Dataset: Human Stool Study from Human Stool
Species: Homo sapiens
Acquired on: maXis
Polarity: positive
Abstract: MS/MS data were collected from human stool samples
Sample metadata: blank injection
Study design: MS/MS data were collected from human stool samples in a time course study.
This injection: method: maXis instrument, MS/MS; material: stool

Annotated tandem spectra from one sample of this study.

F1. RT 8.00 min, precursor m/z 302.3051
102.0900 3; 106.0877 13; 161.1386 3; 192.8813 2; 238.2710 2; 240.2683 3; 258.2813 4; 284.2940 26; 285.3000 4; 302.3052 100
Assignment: Composition C18H40NO2+; not identified further.
Assigned peaks: m/z 302.3052 C18H40NO2+ (precursor) | m/z 284.2940 C18H38NO+ loss of H2O | m/z 258.2813 C16H36NO+ loss of C2H4O | m/z 240.2683 C16H34N+ loss of C2H6O2 | m/z 106.0877 C4H12NO2+ | m/z 102.0900 C5H12NO+

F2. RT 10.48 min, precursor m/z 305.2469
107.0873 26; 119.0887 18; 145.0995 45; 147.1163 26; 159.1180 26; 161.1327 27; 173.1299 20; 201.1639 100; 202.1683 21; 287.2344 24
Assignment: Composition C20H33O2+; not identified further.
Assigned peaks: m/z 287.2344 C20H31O+ loss of H2O | m/z 201.1639 C15H21+ | m/z 161.1327 C12H17+ | m/z 159.1180 C12H15+ | m/z 147.1163 C11H15+ | m/z 145.0995 C11H13+ | m/z 107.0873 C8H11+
